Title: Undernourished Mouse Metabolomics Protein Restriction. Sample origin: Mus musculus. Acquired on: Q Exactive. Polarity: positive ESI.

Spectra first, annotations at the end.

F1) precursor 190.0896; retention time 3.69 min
55.0181 4
57.0702 4
58.9952 59 C2H3S+ (C6H13NO2 lost)
61.0108 7 C2H5S+ (C6H11NO2 lost)
67.0543 18 C5H7+ (C3H9NO2S lost)
69.0699 10 C5H9+ (C3H7NO2S lost)
69.0934 3
72.0807 19 C4H10N+ (C4H6O2S lost)
75.9449 3
76.0214 14 C2H6NS+ (C6H10O2 lost)
76.8805 2
79.8688 3
79.9489 9
85.0105 8 C4H5S+ (C4H11NO2 lost)
86.0964 74 C5H12N+ (C3H4O2S lost)
86.9900 28 C3H3OS+ (C5H13NO lost)
88.0214 14 C3H6NS+ (C5H10O2 lost)
88.0393 5 C3H6NO2+ (C5H10S lost)
97.9594 3
101.0419 40 C5H9S+ (C3H7NO2 lost)
102.0374 4
105.0005 22 C3H5O2S+ (C5H11N lost)
107.9958 3
115.9696 13
127.0577 4 C7H11S+ (CH5NO2 lost)
138.9859 21
143.9646 4
144.0841 25 C7H14NS+ (CH2O2 lost)
144.1017 16 C7H14NO2+ (CH2S lost)
149.0234 5
166.9803 39
167.0557 8
173.0629 100 C8H13O2S+ (NH3 lost)
182.7941 3
190.0892 69 C8H16NO2S+ (precursor)
F2) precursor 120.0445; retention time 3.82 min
65.0386 16 C5H5+ (C2HNO lost)
92.0493 85 C6H6N+ (CO lost)
110.0599 2
120.0442 100 C7H6NO+ (precursor)
F3) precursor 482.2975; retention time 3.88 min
70.0651 100 C4H8N+
72.0808 26 C4H10N+
72.9730 5
89.9201 5
95.9638 6
98.0597 10 C5H8NO+
126.0549 6 C6H8NO2+
126.0704 6
169.1333 24 C9H17N2O+
197.1284 12 C10H17N2O2+
234.8439 6
286.1762 7 C13H24N3O4+ (C10H16N2O2 lost)
295.2488 6 C16H31N4O+ (C7H9NO5 lost)
482.2984 63 C23H40N5O6+ (precursor)
F4) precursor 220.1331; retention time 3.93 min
57.0701 3
59.0595 3
69.0333 21 C4H5O+ (C9H13NO lost)
69.0697 100 C5H9+ (C8H9NO2 lost)
77.0169 4
118.0766 4
132.0802 11 C9H10N+ (C4H8O2 lost)
143.0723 4
143.1066 3
154.9529 3
196.9316 10
202.1217 45 C13H16NO+ (H2O lost)
204.1459 4
205.1577 20
220.1325 15 C13H18NO2+ (precursor)
F5) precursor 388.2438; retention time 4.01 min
69.0594 2
84.0441 8 C4H6NO+
86.0962 100 C5H12N+
102.0547 5 C4H8NO2+
144.0650 14 C6H10NO3+
162.0755 42 C6H12NO4+
199.1796 14 C11H23N2O+ (C7H11NO5 lost)
227.1745 22 C12H23N2O2+ (C6H11NO4 lost)
275.1599 9 C12H23N2O5+ (C6H11NO lost)
388.2422 18 C18H34N3O6+ (precursor)
F6) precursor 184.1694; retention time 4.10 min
57.0699 13 C4H9+ (C7H13NO lost)
62.0600 73 C2H8NO+ (C9H14 lost)
67.0540 11 C5H7+ (C6H15NO lost)
81.0696 88 C6H9+ (C5H13NO lost)
86.0960 8 C5H12N+ (C6H10O lost)
95.0853 14 C7H11+ (C4H11NO lost)
113.9633 5
114.9650 6
119.1059 5
123.1164 100 C9H15+ (C2H7NO lost)
124.9993 6
184.1687 11 C11H22NO+ (precursor)
F7) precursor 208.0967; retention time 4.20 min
120.0805 100 C8H10N+ phenylalanine immonium
162.0910 10 C10H12NO+ (CH2O2 lost)
166.0859 20 C9H12NO2+ (C2H2O lost)
F8) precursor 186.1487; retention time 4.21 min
55.0543 5 C4H7+ (C6H13NO2 lost)
56.0496 4 C3H6N+ (C7H14O2 lost)
57.0700 16 C4H9+ (C6H11NO2 lost)
67.0542 8 C5H7+ (C5H13NO2 lost)
69.0697 8 C5H9+ (C5H11NO2 lost)
70.0650 7 C4H8N+ (C6H12O2 lost)
72.0526 4
74.0235 11 C2H4NO2+ (C8H16 lost)
81.0696 49 C6H9+ (C4H11NO2 lost)
83.0852 6 C6H11+ (C4H9NO2 lost)
84.0442 3
84.0805 8 C5H10N+ (C5H10O2 lost)
86.0961 23
95.0853 7 C7H11+ (C3H9NO2 lost)
108.8586 4
118.1433 4
123.0799 8
123.1163 62 C9H15+ (CH5NO2 lost)
123.1660 3
130.1586 9
140.1429 100 C9H18N+ (CH2O2 lost)
151.0753 5
157.9923 8
158.1167 10
167.9765 5
186.1482 61 C10H20NO2+ (precursor)
F9) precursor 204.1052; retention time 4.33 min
55.0179 6 C3H3O+ (C6H15NOS lost)
55.0543 22 C4H7+ (C5H11NO2S lost)
56.0493 2
57.0700 3
58.9951 39 C2H3S+ (C7H15NO2 lost)
61.0107 5 C2H5S+ (C7H13NO2 lost)
73.0105 13 C3H5S+ (C6H13NO2 lost)
74.0057 3
76.0213 16 C2H6NS+ (C7H12O2 lost)
79.0540 6 C6H7+ (C3H11NO2S lost)
80.9448 5
81.0697 57 C6H9+ (C3H9NO2S lost)
83.0853 14 C6H11+ (C3H7NO2S lost)
86.9896 33 C3H3OS+ (C6H15NO lost)
87.0260 3
88.0212 3
88.0392 3
100.1118 100 C6H14N+ (C3H4O2S lost)
105.0003 15 C3H5O2S+ (C6H13N lost)
112.1116 2
115.0574 16 C6H11S+ (C3H7NO2 lost)
116.0523 4 C5H10NS+ (C4H8O2 lost)
139.9818 17
141.0730 5 C8H13S+ (CH5NO2 lost)
158.0993 35 C8H16NS+ (CH2O2 lost)
162.9973 3
187.0782 93 C9H15O2S+ (NH3 lost)
189.1143 2
204.1048 74 C9H18NO2S+ (precursor)
F10) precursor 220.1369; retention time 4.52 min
55.0180 4 C3H3O+ (C7H19NOS lost)
55.0544 40 C4H7+ (C6H15NO2S lost)
61.0107 34 C2H5S+ (C8H17NO2 lost)
67.0542 6 C5H7+ (C5H15NO2S lost)
69.0334 16 C4H5O+ (C6H17NOS lost)
69.0698 35 C5H9+ (C5H13NO2S lost)
73.0283 4
79.0540 4 C6H7+ (C4H15NO2S lost)
81.0698 8 C6H9+ (C4H13NO2S lost)
83.0486 3
83.0853 36 C6H11+ (C4H11NO2S lost)
97.1010 77 C7H13+ (C3H9NO2S lost)
101.0956 2
107.0853 11 C8H11+ (C2H11NO2S lost)
115.0575 7 C6H11S+ (C4H11NO2 lost)
125.0959 96 C8H13O+ (C2H9NOS lost)
132.0801 3
143.1063 24 C8H15O2+ (C2H7NS lost)
202.1223 16
203.1096 100 C10H19O2S+ (NH3 lost)
205.1580 7
220.1343 7 C10H22NO2S+ (precursor)
F11) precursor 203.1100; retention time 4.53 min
55.0182 6 C3H3O+ (C7H16OS lost)
55.0544 100 C4H7+ (C6H12O2S lost)
61.0107 37 C2H5S+ (C8H14O2 lost)
67.0541 8 C5H7+ (C5H12O2S lost)
69.0336 10 C4H5O+ (C6H14OS lost)
73.0283 10 C3H5O2+ (C7H14S lost)
79.0541 15 C6H7+ (C4H12O2S lost)
81.0698 18 C6H9+ (C4H10O2S lost)
83.0853 44 C6H11+ (C4H8O2S lost)
97.1009 92 C7H13+ (C3H6O2S lost)
107.0851 22 C8H11+ (C2H8O2S lost)
125.0958 69 C8H13O+ (C2H6OS lost)
143.1058 12 C8H15O2+ (C2H4S lost)
161.0959 6
185.1304 7
203.1084 8 C10H19O2S+ (precursor)
F12) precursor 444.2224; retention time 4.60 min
69.0335 3
73.0283 5 C3H5O2+
85.0282 7 C4H5O2+
97.0283 2
123.0801 3
151.0751 100 C9H11O2+
175.0748 2
203.1064 3
229.1214 3
247.1329 13 C15H19O3+ (C6H15NO6 lost)
265.1429 32 C15H21O4+ (C6H13NO5 lost)
444.2222 22 C21H34NO9+ (precursor)
F13) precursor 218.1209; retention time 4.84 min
55.0179 5 C3H3O+ (C7H17NOS lost)
55.0543 22 C4H7+ (C6H13NO2S lost)
55.9345 15
58.9951 21 C2H3S+ (C8H17NO2 lost)
67.0542 15 C5H7+ (C5H13NO2S lost)
69.0697 11 C5H9+ (C5H11NO2S lost)
76.0214 19 C2H6NS+ (C8H14O2 lost)
86.9898 23 C3H3OS+ (C7H17NO lost)
87.0260 35 C4H7S+ (C6H13NO2 lost)
95.0852 48 C7H11+ (C3H9NO2S lost)
97.1011 9 C7H13+ (C3H7NO2S lost)
100.1235 6
105.0004 16 C3H5O2S+ (C7H15N lost)
114.1276 79 C7H16N+ (C3H4O2S lost)
114.9709 7
118.9431 7
128.9505 42
146.9609 19
172.1151 30 C9H18NS+ (CH2O2 lost)
176.9716 54
194.9821 50
201.0935 70 C10H17O2S+ (NH3 lost)
218.1203 100 C10H20NO2S+ (precursor)
F14) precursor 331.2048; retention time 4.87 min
55.0543 4 C4H7+
56.0496 5 C3H6N+
58.9951 3 C2H3S+
67.0541 5 C5H7+
69.0698 2 C5H9+
76.0214 4 C2H6NS+
79.0540 3 C6H7+
81.0697 10 C6H9+
83.0852 3 C6H11+
86.0057 2 C3H4NS+
86.9897 2 C3H3OS+
87.0261 3 C4H7S+
91.0540 3 C7H7+
93.0696 4 C7H9+
95.0853 7 C7H11+
97.0104 14 C5H5S+
98.9837 3
105.0697 2 C8H9+
107.0853 3 C8H11+
109.1010 4 C8H13+
131.0851 2 C10H11+
132.0110 4 C4H6NO2S+ (C12H25NO lost)
133.1012 2 C10H13+ (C6H18N2O3S lost)
137.0417 4 C8H9S+ (C8H22N2O3 lost)
163.1476 2 C12H19+ (C4H12N2O3S lost)
173.1314 3
175.1473 3 C13H19+ (C3H12N2O3S lost)
210.1848 49 C13H24NO+ (C3H7NO2S lost)
225.1303 2 C13H21OS+ (C3H10N2O2 lost)
240.1782 3 C14H26NS+ (C2H5NO3 lost)
251.1461 9 C15H23OS+ (CH8N2O2 lost)
268.1722 23 C15H26NOS+ (CH5NO2 lost)
285.1994 2 C15H29N2OS+ (CH2O2 lost)
286.1825 8 C15H28NO2S+ (CH3NO lost)
314.1780 10 C16H28NO3S+ (NH3 lost)
331.2038 100 C16H31N2O3S+ (precursor)
F15) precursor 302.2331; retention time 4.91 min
50.0029 6 C3N+
50.0725 6
52.0582 6
53.9914 6
55.0542 7 C4H7+
57.0699 7 C4H9+
69.0701 10 C5H9+
79.0546 7 C6H7+
81.0700 14 C6H9+
82.0654 8 C5H8N+
93.0699 12 C7H9+
95.0856 13 C7H11+
150.0393 8
236.2021 9
248.2007 34 C16H26NO+ (3 H2O lost)
266.2113 100 C16H28NO2+ (2 H2O lost)
284.2213 62 C16H30NO3+ (H2O lost)
302.2335 11 C16H32NO4+ (precursor)
F16) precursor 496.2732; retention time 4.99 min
79.0541 5 C6H7+
81.0334 4 C5H5O+
81.0701 5 C6H9+
91.0539 4 C7H7+
93.0698 5 C7H9+
95.0852 5 C7H11+
105.0698 11 C8H9+
107.0852 10 C8H11+
109.1009 5 C8H13+
119.0853 6 C9H11+
121.0641 3
126.0218 46 C2H8NO3S+
131.0851 5 C10H11+
133.1013 6 C10H13+
135.1164 5 C10H15+
143.0854 7 C11H11+
145.1007 8 C11H13+
147.1164 4
157.1005 7 C12H13+
159.1162 9 C12H15+
161.1325 4
171.1166 7 C13H15+
183.1151 4
185.1322 6 C14H17+
197.1320 10 C15H17+
199.1476 12 C15H19+
206.0478 4
211.1478 4 C16H19+
213.1628 11 C16H21+
224.0585 4 C7H14NO5S+
253.1941 10 C19H25+
307.2409 13 C23H31+ (C3H11NO6S lost)
335.2361 10 C24H31O+ (C2H11NO5S lost)
460.2510 8 C26H38NO4S+ (2 H2O lost)
478.2614 100 C26H40NO5S+ (H2O lost)
496.2719 69 C26H42NO6S+ (precursor)
F17) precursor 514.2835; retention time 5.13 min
79.0542 7 C6H7+
81.0696 7 C6H9+
93.0696 12 C7H9+
95.0853 10 C7H11+
105.0696 12 C8H9+
107.0851 10 C8H11+
108.0110 7 C2H6NO2S+
109.1009 5 C8H13+
119.0856 8 C9H11+
121.1008 6 C9H13+
126.0216 63 C2H8NO3S+
131.0852 6 C10H11+
133.1008 7 C10H13+
135.1170 5 C10H15+
143.0854 6 C11H11+
145.1008 14 C11H13+
147.1160 5 C11H15+
157.1006 10 C12H13+
159.1165 12 C12H15+
171.1163 10 C13H15+
173.1319 6 C13H17+
183.1165 5
185.1319 8 C14H17+
197.1320 15
199.1477 12 C15H19+
213.1630 9 C16H21+
224.0576 5
227.1793 5
253.1942 12
307.2416 16
317.2222 5
335.2365 12 C24H31O+ (C2H13NO6S lost)
460.2487 5
478.2614 100 C26H40NO5S+ (2 H2O lost)
496.2715 61 C26H42NO6S+ (H2O lost)
514.2830 54 C26H44NO7S+ (precursor)
F18) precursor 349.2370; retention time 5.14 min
50.9050 3
50.9073 3
67.0545 5 C5H7+
79.0543 4 C6H7+
81.0698 8 C6H9+
91.0539 4 C7H7+
93.0698 8 C7H9+
95.0852 7 C7H11+
97.0647 14 C6H9O+
105.0698 10 C8H9+
107.0853 8 C8H11+
109.0646 7 C7H9O+
119.0852 6 C9H11+
121.0645 16 C8H9O+
123.0802 11 C8H11O+
131.0857 7 C10H11+
133.1008 4 C10H13+
135.0798 4 C9H11O+
137.0954 3 C9H13O+
145.1009 5 C11H13+
159.1167 4 C12H15+ (C9H18O4 lost)
171.1167 6 C13H15+ (C8H18O4 lost)
175.1110 4 C12H15O+ (C9H18O3 lost)
179.1847 4
183.1165 4 C14H15+ (C7H18O4 lost)
269.1896 9 C19H25O+ (C2H8O3 lost)
295.2052 10 C21H27O+ (3 H2O lost)
313.2157 9 C21H29O2+ (2 H2O lost)
349.2366 100 C21H33O4+ (precursor)

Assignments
F1 (190.0896): Likely formula C8H15NO2S ([M+H]+, ion C8H16NO2S+).
Candidates for C8H15NO2S [M+H]+, with the chance of each: 2-(2-methylpropyl)-1,3-thiazolidine-4-carboxylic acid, CC(C)CC1NC(C(=O)O)CS1: 0.35; 2-butyl-1,3-thiazolidine-4-carboxylic acid, CCCCC1NC(C(=O)O)CS1: 0.17; 2-butan-2-yl-1,3-thiazolidine-4-carboxylic acid, CCC(C)C1NC(C(=O)O)CS1: 0.03; none of these: 0.45
F2 (120.0445): 2-Aminobenzoic acid, Nc1ccccc1C(=O)O; C7H7NO2, [M+H-H2O]+. No standard was run.
Candidates for C7H7NO2 [M+H-H2O]+, with the chance of each: 2-Aminobenzoic acid, Nc1ccccc1C(=O)O: 0.94; none of these: 0.06
F3 (482.2975): Likely formula C23H39N5O6 ([M+H]+, ion C23H40N5O6+).
Candidates for C23H39N5O6 [M+H]+, with the chance of each: CC(NC(=O)C(NC(=O)C1CCCN1C(=O)C1CCCN1C(=O)C(N)C(C)C)C(C)C)C(=O)O (in silico): 0.23; none of these: 0.77
F4 (220.1331): Ion formula C13H18NO2+; adduct and structure open.
F5 (388.2438): Likely formula C18H33N3O6 ([M+H]+, ion C18H34N3O6+).
F6 (184.1694): Ion formula C11H22NO+; adduct and structure open.
F7 (208.0967): Putatively N-acetylphenylalanine (C11H13NO3, [M+H]+): CC(=O)NC(Cc1ccccc1)C(=O)O
F8 (186.1487): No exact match. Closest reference: 2-amino-3-hydroxynonanoic acid, CCCCCCC(O)C(N)C(=O)O ([M+H-H2O]+ 172.1332), shifted by +14.0157 (+CH2). That gives C10H20NO2+. Suggests one more CH2 (methylated form or homolog). Treat the relationship as a lead only.
F9 (204.1052): Likely formula C9H17NO2S ([M+H]+, ion C9H18NO2S+). Likely class: Carboxylic acids and derivatives.
Candidates for C9H17NO2S [M+H]+, with the chance of each: 2-pentyl-1,3-thiazolidine-4-carboxylic acid, CCCCCC1NC(C(=O)O)CS1: 0.27; 2-pentan-2-yl-1,3-thiazolidine-4-carboxylic acid, CCCC(C)C1NC(C(=O)O)CS1: 0.12; CC(C)CCC1NC(C(=O)O)CS1 (in silico): 0.04; CCC(C)CC1NC(C(=O)O)CS1 (in silico): 0.03; none of these: 0.54
F10 (220.1369): Ion formula C10H22NO2S+; adduct and structure open. Likely class: Lactones.
F11 (203.1100): Ion formula C10H19O2S+; adduct and structure open.
F12 (444.2224): Likely formula C21H30O9 ([M+NH4]+, ion C21H34NO9+).
Candidates for C21H30O9 [M+NH4]+, with the chance of each: gamma-CEHC Glc, Cc1c(OC2OC(CO)C(O)C(O)C2O)cc2c(c1C)OC(C)(CCC(=O)O)CC2: 0.37; none of these: 0.63
F13 (218.1209): Likely formula C10H19NO2S ([M+H]+, ion C10H20NO2S+).
Candidates for C10H19NO2S [M+H]+, with the chance of each: 2-hexyl-1,3-thiazolidine-4-carboxylic acid, CCCCCCC1NC(C(=O)O)CS1: 0.45; none of these: 0.55
F14 (331.2048): Likely formula C16H30N2O3S ([M+H]+, ion C16H31N2O3S+).
F15 (302.2331): Ion formula C16H32NO4+; adduct and structure open.
Candidates for C16H31NO4 [M+H]+, with the chance of each: O=C(O)CCCCCCCCCC1CCC(O)C(CO)N1 (in silico): 0.11; none of these: 0.89
F16 (496.2732): Ion formula C26H42NO6S+; adduct and structure open. Likely class: Steroids and steroid derivatives.
F17 (514.2835): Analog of Taurodeoxycholic acid (CC(CCC(=O)NCCS(=O)(=O)O)C1CCC2C3CCC4CC(O)CCC4(C)C3CC(O)C12C); mass difference +13.9793, +O -H2. So [M+H]+ of C26H43NO7S. The link is tentative.
F18 (349.2370): Likely formula C21H32O4 ([M+H]+, ion C21H33O4+). Likely class: Steroids and steroid derivatives.
Candidates for C21H32O4 [M+H]+, with the chance of each: 20beta-dihydrocorticosterone, CC12CCC(=O)C=C1CCC1C2C(O)CC2(C)C(C(O)CO)CCC12: 0.52; CC12CCC3C(CCC4=CC(=O)CC(O)C43C)C1CCC2C(O)CO: 0.05; none of these: 0.43
